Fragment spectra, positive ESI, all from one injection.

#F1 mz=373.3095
109.1015;1000 C8H13+
95.0860;945 C7H11+
81.0705;896 C6H9+
137.0963;821 C9H13O+
107.0859;781 C8H11+
373.3112;722 C25H41O2+ precursor
119.0857;672 C9H11+
121.1014;641
159.1166;616
147.1172;557 C11H15+
133.1012;556
234.9751;554
93.0704;549 C7H9+
105.0703;524 C8H9+
173.1321;484 C13H17+
85.0290;477 C4H5O2+
145.1012;464
135.1165;381 C10H15+
123.1167;334 C9H15+
131.0855;315 C10H11+
161.1323;313 C12H17+
157.1012;292 C12H13+
355.2980;288
91.0546;262 C7H7+
83.0496;259 C5H7O+
201.1633;255 C15H21+
79.0548;253 C6H7+
109.0650;252 C7H9O+
149.0956;251 C10H13O+
175.1485;248 C13H19+
213.1638;240 C16H21+
187.1486;237 C14H19+
185.1330;230 C14H17+
85.0655;224 C5H9O+
97.0654;214 C6H9O+
95.0497;214 C6H7O+
Assignment: Ion formula C25H41O2+; adduct and structure open. Observed at 10.0 min.

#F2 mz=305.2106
137.0597;1000 C8H9O2+
81.0704;430 C6H9+
107.0859;372 C8H11+
95.0861;366 C7H11+
245.1535;360
305.2106;356 C19H29O3+ precursor
121.1014;332
109.1015;329 C8H13+
119.0857;252 C9H11+
133.1014;246
105.0701;229 C8H9+
109.0649;209 C7H9O+
149.1325;205 C11H17+
147.1168;202 C11H15+
93.0705;198 C7H9+
145.1011;193
159.1170;187
149.0960;185 C10H13O+
161.0959;178 C11H13O+
111.0441;158 C6H7O2+
135.0804;151
123.1171;149 C9H15+
135.1163;147 C10H15+
161.1326;137 C12H17+
175.1118;121 C12H15O+
131.0854;121 C10H11+
91.0549;120 C7H7+
163.1116;119 C11H15O+
79.0548;116 C6H7+
287.2008;113
171.1166;108 C13H15+
189.1274;104
143.0854;103 C11H11+
83.0862;103
85.0653;101 C5H9O+
173.1328;101 C13H17+
Assignment: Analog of Norethandrolone (CCC1(O)CCC2C3CCC4=CC(=O)CCC4C3CCC21C); mass difference +1.9793, +O -CH2. That gives C19H28O3 ([M+H]+). The link is tentative. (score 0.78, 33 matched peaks). Observed at 9.8 min.

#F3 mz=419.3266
401.3158;1000 C25H41N2O2+ (H2O lost)
419.3278;903 C25H43N2O3+ precursor
359.3054;610 C23H39N2O+ (C2H4O2 lost)
109.1015;579 C8H13+
124.0759;550 C7H10NO+
81.0705;486 C6H9+
107.0858;460 C8H11+
93.0703;444 C7H9+
145.1011;429
95.0860;413 C7H11+
121.1015;403
133.1016;398
119.0857;393 C9H11+
147.1169;378 C11H15+
105.0702;369 C8H9+
159.1173;362
360.2882;314
135.1171;305 C10H15+
157.1008;294 C12H13+
342.2788;263 C23H36NO+ (C2H7NO2 lost)
149.0962;245 C10H13O+
131.0858;234 C10H11+
79.0546;232 C6H7+
161.1323;232 C12H17+
123.1171;209 C9H15+
171.1171;189 C13H15+
197.1328;186 C15H17+
91.0546;179 C7H7+
173.1328;177 C13H17+
125.0958;163 C8H13O+
109.0649;155 C7H9O+
401.2656;153
161.0960;153 C11H13O+
95.0499;148 C6H7O+
135.0806;147
185.1331;140 C14H17+
Assignment: Best ion formula, uncertain: C25H43N2O3+. Observed at 9.9 min.
Candidates for C25H42N2O3 [M+H]+, with the chance of each: CC(C=NOCCN)=CC1CCC2(O)C3CCC4CC(O)CCC4(C)C3CCC12C: 0.14 | none of these: 0.86

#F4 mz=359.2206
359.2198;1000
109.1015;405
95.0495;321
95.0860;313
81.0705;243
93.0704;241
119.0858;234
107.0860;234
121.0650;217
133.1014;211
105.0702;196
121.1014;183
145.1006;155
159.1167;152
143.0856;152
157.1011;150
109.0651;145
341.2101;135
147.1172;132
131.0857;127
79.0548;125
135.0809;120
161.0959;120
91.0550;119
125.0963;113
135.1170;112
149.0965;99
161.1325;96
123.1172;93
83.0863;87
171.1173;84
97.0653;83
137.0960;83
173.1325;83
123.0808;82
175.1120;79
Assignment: No confident match or formula. Observed at 9.8 min.

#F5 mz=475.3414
109.1015;1000 C8H13+
107.0859;646 C8H11+
81.0704;629 C6H9+
223.1321;610
95.0860;567 C7H11+
133.1012;484
135.1167;470 C10H15+
121.1014;461
159.1168;451
123.1171;417 C9H15+
119.0856;412 C9H11+
145.1012;396
127.1118;391 C8H15O+
93.0704;367 C7H9+
113.0965;358 C7H13O+
475.3420;340 C29H47O5+ precursor
277.1798;337 C17H25O3+
147.1167;332 C11H15+
173.1327;303 C13H17+
197.1326;270 C15H17+
105.0703;262 C8H9+
171.1166;255 C13H15+
131.0857;246 C10H11+
457.3290;240
157.1014;218 C12H13+
97.1018;208 C7H13+
175.1481;204 C13H19+
149.1324;203 C11H17+
161.1329;191 C12H17+
83.0860;186 C6H11+
187.1477;180 C14H19+
125.0968;168 C8H13O+
109.0652;165 C7H9O+
111.0808;158 C7H11O+
185.1327;156 C14H17+
85.0654;154 C5H9O+
Assignment: Ion formula C29H47O5+; adduct and structure open. Observed at 9.9 min.

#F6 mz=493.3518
241.1432;1000 C13H21O4+
109.1015;805 C8H13+
107.0859;425 C8H11+
81.0705;415 C6H9+
123.1169;407 C9H15+
121.1014;386
177.1275;383 C12H17O+
95.0860;373 C7H11+
159.1168;354
93.0705;350 C7H9+
135.1168;323 C10H15+
223.1322;321
133.1011;305
113.0965;272 C7H13O+
127.1119;229 C8H15O+
119.0858;224 C9H11+
173.1325;222 C13H17+
279.2316;211 C18H31O2+
155.0705;210 C8H11O3+
195.1375;204 C12H19O2+
149.1326;196 C11H17+
475.3429;190 C29H47O5+ (H2O lost)
243.2101;186
105.0704;176 C8H9+
145.1010;176
147.1168;174 C11H15+
153.0910;174 C9H13O2+
139.1116;164 C9H15O+
125.0964;162 C8H13O+
457.3319;152 C29H45O4+ (2 H2O lost)
97.1016;150 C7H13+
175.1483;144 C13H19+
261.2206;137
187.1483;133 C14H19+
135.0805;130
177.1634;127 C13H21+
Assignment: Ion formula C29H49O6+; adduct and structure open. Observed at 9.9 min.

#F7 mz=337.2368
337.2370;1000 C20H33O4+ precursor
319.2267;473 C20H31O3+ (H2O lost)
81.0705;113 C6H9+
95.0860;109 C7H11+
109.1016;96 C8H13+
107.0859;85 C8H11+
121.1014;71
93.0704;64 C7H9+
135.1169;60 C10H15+
111.0443;59
277.2162;51
119.0857;49 C9H11+
291.2316;49 C19H31O2+ (CH2O2 lost)
133.1012;47
145.1014;46
105.0704;46 C8H9+
79.0549;40 C6H7+
109.0651;38 C7H9O+
123.0807;34 C8H11O+
151.0751;33 C9H11O2+
161.1328;32 C12H17+
147.1163;32 C11H15+
123.1170;31 C9H15+
137.0958;30 C9H13O+
149.1324;29 C11H17+
159.1168;28
101.0964;28
175.1479;27
83.0860;26 C6H11+
157.1011;26
135.0804;26
91.0546;25 C7H7+
301.2166;24 C20H29O2+ (2 H2O lost)
97.1016;23 C7H13+
163.1115;23 C11H15O+
221.1536;23
Assignment: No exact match. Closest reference: FA 18:2;O3 ([M+H-2H2O]+ 293.2111), shifted by +44.0262 (+C2H4O). Ion formula C20H33O4+. The link is tentative. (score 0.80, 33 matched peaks). Observed at 10.0 min.

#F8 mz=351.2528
259.2055;1000 C18H27O+ (C3H8O3 lost)
161.1325;877 C12H17+
351.2523;623 C21H35O4+ precursor
241.1949;585 C18H25+
175.1481;542 C13H19+
147.1168;514 C11H15+
119.0858;467 C9H11+
133.1013;448
81.0705;407 C6H9+
105.0702;406 C8H9+
121.1014;406
95.0860;368 C7H11+
93.0704;347 C7H9+
91.0547;346 C7H7+
159.1169;313
135.1169;293 C10H15+
171.1167;278 C13H15+
145.1013;255
107.0859;248 C8H11+
185.1325;246 C14H17+
173.1326;245 C13H17+
109.1015;244 C8H13+
79.0548;241 C6H7+
131.0855;214 C10H11+
149.1325;214 C11H17+
157.1012;191 C12H13+
231.2107;185 C17H27+
199.1483;176
163.1481;170 C12H19+
117.0702;159 C9H9+
163.1116;135 C11H15O+
143.0855;130 C11H11+
333.2435;124 C21H33O3+ (H2O lost)
149.0962;106 C10H13O+
123.1171;96 C9H15+
129.0700;95 C10H9+
Assignment: Ion formula C21H35O4+; adduct and structure open. Observed at 9.8 min.

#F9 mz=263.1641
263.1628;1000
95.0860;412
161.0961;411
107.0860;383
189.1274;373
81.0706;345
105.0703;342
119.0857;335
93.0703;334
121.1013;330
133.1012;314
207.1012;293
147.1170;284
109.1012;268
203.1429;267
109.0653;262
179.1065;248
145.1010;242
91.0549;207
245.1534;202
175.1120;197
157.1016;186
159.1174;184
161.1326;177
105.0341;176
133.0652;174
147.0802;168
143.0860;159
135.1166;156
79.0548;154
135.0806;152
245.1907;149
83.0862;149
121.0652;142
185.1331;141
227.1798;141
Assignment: Unassigned. Observed at 9.8 min.

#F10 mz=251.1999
125.0962;1000 C8H13O+
95.0860;767 C7H11+
81.0704;639 C6H9+
251.2006;589 C16H27O2+ precursor
93.0704;517 C7H9+
109.1015;491 C8H13+
121.1013;488
151.0751;431 C9H11O2+
107.0858;427 C8H11+
135.1169;377 C10H15+
79.0547;309 C6H7+
123.1169;287 C9H15+
233.1896;284 C16H25O+ (H2O lost)
97.1016;231 C7H13+
145.1011;215
131.0854;205 C10H11+
123.0807;204 C8H11O+
149.0961;204 C10H13O+
119.0854;199 C9H11+
83.0859;199 C6H11+
149.1322;193 C11H17+
233.1533;181
135.0806;180
163.1119;177 C11H15O+ (C5H12O lost)
133.1010;167
147.1165;167 C11H15+
121.0650;162 C8H9O+
159.1169;162
137.0960;158 C9H13O+
205.1952;151 C15H25+ (CH2O2 lost)
111.0808;148 C7H11O+
109.0651;141 C7H9O+
215.1797;139 C16H23+ (2 H2O lost)
105.0704;132 C8H9+
173.1331;131 C13H17+ (C3H10O2 lost)
83.0497;127 C5H7O+
Assignment: Ion formula C16H27O2+; adduct and structure open. Observed at 10.2 min.

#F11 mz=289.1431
233.0807;1000 C13H13O4+ (C4H8 lost)
105.0339;851 C7H5O+
201.0546;752 C12H9O3+ (C5H12O lost)
289.1443;237 C17H21O4+ precursor
173.0598;167 C11H9O2+
121.1013;157
107.0858;108 C8H11+
95.0859;108 C7H11+
81.0705;104 C6H9+
133.1014;103
109.1014;97 C8H13+
93.0703;90 C7H9+
159.1167;88
119.0859;87 C9H11+
271.1696;78
105.0700;67 C8H9+
157.1009;67 C12H13+
145.1014;65
147.1164;63 C11H15+
229.1223;61 C15H17O2+ (C2H4O2 lost)
135.1170;60 C10H15+
231.1749;59
131.0861;57 C10H11+
161.1322;57 C12H17+
173.1326;54 C13H17+
185.1319;50 C14H17+
257.1181;48 C16H17O3+ (CH4O lost)
163.1121;47 C11H15O+
191.1428;46 C13H19O+ (C4H2O3 lost)
123.1169;45 C9H15+
243.1747;44
95.0498;44 C6H7O+
187.1487;42 C14H19+
271.2058;41
109.0653;41 C7H9O+
90.9771;40
Assignment: Ion formula C17H21O4+; adduct and structure open. Observed at 9.7 min.

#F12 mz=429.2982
429.3004;1000 C27H41O4+ precursor
109.1016;173 C8H13+
95.0861;152 C7H11+
107.0860;142 C8H11+
81.0704;127 C6H9+
121.1014;122
133.1016;108
145.1010;107
119.0858;106 C9H11+
93.0705;105 C7H9+
159.1171;98
123.1172;87 C9H15+
105.0704;85 C8H9+
147.1170;83 C11H15+
135.1172;82 C10H15+
131.0857;69 C10H11+
357.2392;64
171.1177;63 C13H15+
135.0810;62
161.1334;62 C12H17+
157.1016;59 C12H13+
83.0499;53 C5H7O+
149.1334;52 C11H17+
83.0862;51 C6H11+
173.1339;51
85.0655;50 C5H9O+
109.0653;47 C7H9O+
123.0808;46 C8H11O+
197.1338;46
95.0498;44 C6H7O+
187.1491;43 C14H19+
149.0972;43 C10H13O+
140.1439;42
143.0860;42 C11H11+
173.0968;42 C12H13O+
97.0655;41 C6H9O+
Assignment: Ion formula C27H41O4+; adduct and structure open. Observed at 9.9 min.

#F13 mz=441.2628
109.1015;1000 C8H13+
119.0858;211 C9H11+
95.0861;207 C7H11+
107.0860;199 C8H11+
93.0703;197 C7H9+
81.0705;186 C6H9+
133.1012;172
159.0808;164 C11H11O+
145.1010;154
121.1013;150
105.0704;148 C8H9+
157.1011;146 C12H13+
441.2601;140 C27H37O5+ precursor
131.0856;131 C10H11+
197.1323;121 C15H17+
159.1167;120
137.1328;103 C10H17+
179.1061;98 C11H15O2+
135.1165;98 C10H15+
79.0549;95 C6H7+
123.1168;95 C9H15+
149.0960;91 C10H13O+
173.0963;91 C12H13O+
161.0956;90 C11H13O+
91.0546;89 C7H7+
121.0652;88 C8H9O+
143.0858;87 C11H11+
225.1283;87 C16H17O+
95.0496;86 C6H7O+
147.1170;85 C11H15+
83.0862;82 C6H11+
109.0652;79 C7H9O+
135.0807;79
171.1173;77 C13H15+
183.1173;75 C14H15+
83.0496;73 C5H7O+
Assignment: Best ion formula, uncertain: C27H37O5+. Observed at 9.6 min.
Candidates for C27H36O5 [M+H]+, with the chance of each: COC(=O)C1(C)CCCC2(C)C1CCC13C=C(C(C)C)C(CC21)C1C(=O)C2OC2C(=O)C13: 0.10 | COC1(C)C=C(C)C(C(C)=CC=CC=CC=CC2(C)C3OC(=O)C2(C)C(=O)C3C)OC1C: 0.03 | none of these: 0.87

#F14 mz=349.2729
331.2628;1000 C22H35O2+ (H2O lost)
303.2679;190 C21H35O+ (CH2O2 lost)
133.1011;101
191.1429;101 C13H19O+
107.0858;78 C8H11+
95.0859;64 C7H11+
119.0857;63 C9H11+
135.1167;61 C10H15+
175.1481;57 C13H19+
121.1014;57
81.0704;54 C6H9+
135.0804;54
93.0703;50 C7H9+
147.1168;50 C11H15+
149.0959;47 C10H13O+
109.1014;45 C8H13+
179.1430;45 C12H19O+
161.1324;41 C12H17+
123.0806;40
203.1796;37
145.1010;35
159.1167;34
177.1274;34
275.2729;31
83.0861;31
173.1324;30
105.0702;29
163.1479;29
349.2728;24 C22H37O3+ precursor
123.1169;24
149.1324;23
163.1120;23
189.1635;22
219.1738;20
131.0853;20
313.2524;20
Assignment: Ion formula C22H37O3+; adduct and structure open. Observed at 10.1 min.
Candidates for C22H36O3 [M+H]+, with the chance of each: CC=Cc1oc(CCCCCCCCCCCCC(=O)O)c(C)c1C (in silico): 0.06 | CCCC=Cc1oc(CCCCCCCCCCC(=O)O)c(C)c1C: 0.06 | none of these: 0.88

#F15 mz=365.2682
365.2677;1000 C22H37O4+ precursor
347.2587;866 C22H35O3+ (H2O lost)
81.0705;548 C6H9+
95.0860;440 C7H11+
107.0857;420 C8H11+
109.1018;392 C8H13+
135.1169;379 C10H15+
329.2469;359 C22H33O2+ (2 H2O lost)
159.1168;344
119.0857;326 C9H11+
93.0705;311 C7H9+
85.0654;308 C5H9O+
263.2017;304 C17H27O2+
133.1016;297
171.1169;262 C13H15+
121.1015;258
157.1013;244 C12H13+
145.1016;229
109.0651;224 C7H9O+
123.1172;220 C9H15+
105.0703;204 C8H9+
149.1327;189 C11H17+
163.1118;184 C11H15O+
123.0809;175 C8H11O+
131.0860;172 C10H11+
135.0808;169
161.1327;164 C12H17+
173.1330;163 C13H17+
147.1168;161 C11H15+
143.0856;145 C11H11+
153.1279;145 C10H17O+
165.1279;142 C11H17O+
177.1280;139 C12H17O+
185.1334;138 C14H17+
83.0864;136 C6H11+
79.0550;128 C6H7+
Assignment: Ion formula C22H37O4+; adduct and structure open. Observed at 9.8 min.

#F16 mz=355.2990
107.0858;1000 C8H11+
109.1015;920 C8H13+
95.0859;897 C7H11+
81.0704;796 C6H9+
121.1014;696
119.0857;640 C9H11+
355.2992;606 C25H39O+ precursor
133.1012;581
135.1169;581 C10H15+
147.1169;572 C11H15+
159.1167;519
93.0704;499 C7H9+
105.0702;491 C8H9+
83.0498;461 C5H7O+
145.1011;407
161.1323;405 C12H17+
173.1323;378 C13H17+
123.1169;375 C9H15+
157.1012;369 C12H13+
149.1324;366 C11H17+
83.0861;318 C6H11+
203.1791;296 C15H23+
201.1637;294 C15H21+
337.2896;294 C25H37+ (H2O lost)
131.0856;275 C10H11+
185.1324;272 C14H17+
125.0963;265 C8H13O+
187.1483;250 C14H19+
171.1167;240 C13H15+
175.1482;233 C13H19+
199.1480;221 C15H19+
135.0805;213
215.1792;210 C16H23+
227.1790;208 C17H23+
79.0547;204 C6H7+
213.1643;197 C16H21+
Assignment: Ion formula C25H39O+; adduct and structure open. Observed at 10.1 min.

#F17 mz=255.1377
105.0338;1000 C7H5O+
197.1324;706 C15H17+ (C2H2O2 lost)
209.1325;419 C16H17+ (CH2O2 lost)
213.1636;380
255.1384;360 C17H19O2+ precursor
222.1039;356 C16H14O+•
237.1277;294 C17H17O+ (H2O lost)
227.1431;228 C16H19O+ (CO lost)
91.0547;216 C7H7+
135.0805;214
211.1479;212 C16H19+ (CO2 lost)
159.0804;195 C11H11O+ (C6H8O lost)
194.1090;189 C15H14+•
115.0544;184 C9H7+
93.0703;163 C7H9+
237.1640;155
131.0856;121 C10H11+
169.1011;117 C13H13+ (C4H6O2 lost)
171.1167;111 C13H15+ (C4H4O2 lost)
199.0754;105 C13H11O2+ (C4H8 lost)
182.1090;90
179.0854;84 C14H11+ (C3H8O2 lost)
222.1385;84
149.0960;79 C10H13O+
167.0854;75 C13H11+ (C4H8O2 lost)
185.1325;74 C14H17+ (C3H2O2 lost)
119.0857;74 C9H11+
157.1011;73 C12H13+ (C5H6O2 lost)
163.0753;73 C10H11O2+ (C7H8 lost)
181.1006;70 C14H13+ (C3H6O2 lost)
133.1012;68
95.0497;66 C6H7O+
195.1167;66 C15H15+ (C2H4O2 lost)
212.1556;65
171.0805;54 C12H11O+ (C5H8O lost)
107.0857;50 C8H11+
Assignment: Ion formula C17H19O2+; adduct and structure open. Observed at 9.9 min.

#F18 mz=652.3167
155.0703;1000 C8H11O3+
87.0446;276 C4H7O2+
259.1172;237 C12H19O6+
173.0808;180 C8H13O4+
345.1549;140 C16H25O8+
107.0860;136 C8H11+
109.1017;127 C8H13+
241.1079;113 C12H17O5+
119.0705;95 C5H11O3+
101.0603;94 C5H9O2+
145.1015;93
95.0858;84 C7H11+
205.1060;82
93.0704;81 C7H9+
105.0702;80 C8H9+
81.0706;80 C6H9+
119.0858;79 C9H11+
634.4673;75
121.1012;72
133.1015;72
377.1776;70
171.1174;66 C13H15+
149.0968;64 C10H13O+
291.1439;63 C13H23O7+
221.1546;61 C14H21O2+
161.1327;60 C12H17+
95.0497;59 C6H7O+
157.1009;57 C12H13+
616.4586;56
159.1166;55
125.0967;55 C8H13O+
135.1174;55 C10H15+
163.1124;54 C11H15O+
109.0652;54 C7H9O+
151.0760;54 C9H11O2+
173.1333;53 C13H17+
Assignment: Ion C29H50NO15+, likely [M+NH4]+ of C29H46O15; structure open. Likely class: Carboxylic acids and derivatives. Observed at 9.6 min.

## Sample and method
Source given for the study: environmental samples
Mass spectrometer: Q Exactive
Preparation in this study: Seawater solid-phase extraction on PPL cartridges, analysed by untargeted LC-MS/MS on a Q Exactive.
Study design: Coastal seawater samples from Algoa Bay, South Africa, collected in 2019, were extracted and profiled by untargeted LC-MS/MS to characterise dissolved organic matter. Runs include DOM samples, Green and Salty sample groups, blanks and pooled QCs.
Extract: PPL solid-phase extraction
Material: coastal sea water DOM
Project: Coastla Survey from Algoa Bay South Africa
